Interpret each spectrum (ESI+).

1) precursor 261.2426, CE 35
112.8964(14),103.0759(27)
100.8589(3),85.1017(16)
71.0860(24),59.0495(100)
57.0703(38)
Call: Ion C15H33O3+, likely [M+H]+ of C15H32O3; structure open. Class: Organooxygen compounds. Retention time: 1000 s.
Ranked candidates for C15H32O3 [M+H]+: 45% 1-[2-(2-methoxyethoxy)ethoxy]decane, CCCCCCCCCCOCCOCCOC; 55% none of these

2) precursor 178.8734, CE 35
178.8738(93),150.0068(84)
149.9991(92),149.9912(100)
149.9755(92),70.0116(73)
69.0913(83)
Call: No annotation. Retention time: 1000 s.

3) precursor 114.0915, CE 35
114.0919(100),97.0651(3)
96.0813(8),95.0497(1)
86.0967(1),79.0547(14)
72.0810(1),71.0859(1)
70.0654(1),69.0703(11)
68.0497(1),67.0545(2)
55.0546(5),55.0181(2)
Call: Ion formula C6H12NO+; adduct and structure open. Retention time: 1004 s.

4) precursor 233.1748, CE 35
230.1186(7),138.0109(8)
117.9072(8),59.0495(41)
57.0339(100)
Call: Ion formula C12H25O4+; adduct and structure open. Retention time: 999 s.
Ranked candidates: 7% 3-[3-(3-prop-2-enoxypropoxy)propoxy]propan-1-ol, C=CCOCCCOCCCOCCCO as [M+H]+; 7% Tetrapropylene glycol, CC(O)COC(C)COC(C)COC(C)CO as [M+H-H2O]+; 4% CC=COC(C)COCC(C)OCC(C)O as [M+H]+ (in silico); 82% none of these

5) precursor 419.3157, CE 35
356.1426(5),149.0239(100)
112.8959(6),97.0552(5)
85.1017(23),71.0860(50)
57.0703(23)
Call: Precursor ion composition C26H43O4+; no structure assigned. Retention time: 1006 s.

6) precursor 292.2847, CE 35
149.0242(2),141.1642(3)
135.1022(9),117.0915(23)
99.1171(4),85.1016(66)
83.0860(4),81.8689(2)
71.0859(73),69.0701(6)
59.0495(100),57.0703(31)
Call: Ion C16H38NO3+, likely [M+NH4]+ of C16H34O3; structure open. Retention time: 1002 s.

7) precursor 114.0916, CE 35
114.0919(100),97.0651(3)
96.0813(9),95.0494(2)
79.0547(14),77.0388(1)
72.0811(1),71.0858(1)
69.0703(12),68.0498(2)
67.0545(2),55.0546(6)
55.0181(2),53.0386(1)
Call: Ion formula C6H12NO+; adduct and structure open. Retention time: 999 s.

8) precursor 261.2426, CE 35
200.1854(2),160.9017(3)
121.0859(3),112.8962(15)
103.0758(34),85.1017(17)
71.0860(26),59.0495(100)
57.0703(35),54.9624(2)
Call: Ion C15H33O3+, likely [M+H]+ of C15H32O3; structure open. Class: Organooxygen compounds. Retention time: 1006 s.
Ranked candidates for C15H32O3 [M+H]+: 45% 1-[2-(2-methoxyethoxy)ethoxy]decane, CCCCCCCCCCOCCOCCOC; 55% none of these

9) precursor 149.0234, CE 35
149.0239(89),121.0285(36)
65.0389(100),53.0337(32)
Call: Ion formula C8H5O3+; adduct and structure open. Possibly formed in the source. Retention time: 997 s.

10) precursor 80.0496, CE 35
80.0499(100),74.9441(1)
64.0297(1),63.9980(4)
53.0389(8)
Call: Ion formula C5H6N+; adduct and structure open. Possibly formed in the source. Retention time: 1006 s.

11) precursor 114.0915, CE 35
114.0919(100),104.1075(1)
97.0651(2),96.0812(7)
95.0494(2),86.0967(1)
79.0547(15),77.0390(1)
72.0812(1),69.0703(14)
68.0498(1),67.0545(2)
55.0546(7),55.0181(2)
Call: Ion formula C6H12NO+; adduct and structure open. Retention time: 1009 s.

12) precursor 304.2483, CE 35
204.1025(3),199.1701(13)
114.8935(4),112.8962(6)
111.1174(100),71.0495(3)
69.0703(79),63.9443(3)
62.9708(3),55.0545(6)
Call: 2,2,4-Trimethyl-1,3-pentadienol diisobutyrate, CC(C)C(=O)OCC(C)(C)C(OC(=O)C(C)C)C(C)C; C16H30O4, [M+NH4]+. No standard was run. Class: Carboxylic acids and derivatives. Retention time: 1001 s.
Ranked candidates for C16H30O4 [M+NH4]+: 91% 2,2,4-Trimethyl-1,3-pentadienol diisobutyrate, CC(C)C(=O)OCC(C)(C)C(OC(=O)C(C)C)C(C)C; 9% none of these

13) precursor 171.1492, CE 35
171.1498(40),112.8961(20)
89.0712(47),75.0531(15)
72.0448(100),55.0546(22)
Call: Ion C9H19N2O+, likely [M+H]+ of C9H18N2O; structure open. Retention time: 1008 s.
Ranked candidates for C9H18N2O [M+H]+: 25% 3-Cyclohexyl-1,1-dimethylurea, CN(C)C(=O)NC1CCCCC1; 75% none of these

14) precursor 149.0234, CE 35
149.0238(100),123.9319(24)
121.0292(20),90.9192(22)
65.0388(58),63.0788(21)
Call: Ion formula C8H5O3+; adduct and structure open. Retention time: 1002 s.

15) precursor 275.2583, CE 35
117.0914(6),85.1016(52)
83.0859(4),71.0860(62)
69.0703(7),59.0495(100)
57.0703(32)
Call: Ion C16H35O3+, likely [M+H]+ of C16H34O3; structure open. Retention time: 1005 s.
Ranked candidates for C16H34O3 [M+H]+: 11% 1-(1-decoxypropan-2-yloxy)propan-2-ol, CCCCCCCCCCOCC(C)OCC(C)O; 8% CC(C)CCCC(C)CCOCC(C)OCC(C)O (in silico); 81% none of these

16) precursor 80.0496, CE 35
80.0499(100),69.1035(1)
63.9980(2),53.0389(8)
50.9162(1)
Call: Ion formula C5H6N+; adduct and structure open. Retention time: 1001 s.

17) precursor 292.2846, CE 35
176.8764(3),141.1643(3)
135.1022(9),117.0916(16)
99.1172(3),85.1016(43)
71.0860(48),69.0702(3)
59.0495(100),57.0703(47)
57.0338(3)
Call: Ion C16H38NO3+, likely [M+NH4]+ of C16H34O3; structure open. Retention time: 1006 s.

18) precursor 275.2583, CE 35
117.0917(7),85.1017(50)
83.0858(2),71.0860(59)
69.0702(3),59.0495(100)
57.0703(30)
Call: Ion C16H35O3+, likely [M+H]+ of C16H34O3; structure open. Retention time: 1000 s.
Ranked candidates for C16H34O3 [M+H]+: 11% 1-(1-decoxypropan-2-yloxy)propan-2-ol, CCCCCCCCCCOCC(C)OCC(C)O; 8% CC(C)CCCC(C)CCOCC(C)OCC(C)O (in silico); 81% none of these

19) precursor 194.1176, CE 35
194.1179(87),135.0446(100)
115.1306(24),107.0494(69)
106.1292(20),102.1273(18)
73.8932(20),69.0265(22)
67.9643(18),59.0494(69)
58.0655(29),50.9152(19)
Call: Ion formula C11H16NO2+; adduct and structure open. Retention time: 1005 s.
Ranked candidates for C11H16NO2 [M]+: 33% (4-carboxyphenyl)methyl-trimethylazanium, C[N+](C)(C)Cc1ccc(C(=O)O)cc1; 67% none of these

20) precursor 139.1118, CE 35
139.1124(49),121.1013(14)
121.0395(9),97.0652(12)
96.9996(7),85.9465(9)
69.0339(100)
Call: Ion formula C9H15O+; adduct and structure open. Retention time: 1006 s.

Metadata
Organism or sample type: Vibrio cholerae
Mass spectrometer: Thermo Fusion Orbitrap
Strain: N16961 background
Material: bacterial cells
Method: hilic pos
Run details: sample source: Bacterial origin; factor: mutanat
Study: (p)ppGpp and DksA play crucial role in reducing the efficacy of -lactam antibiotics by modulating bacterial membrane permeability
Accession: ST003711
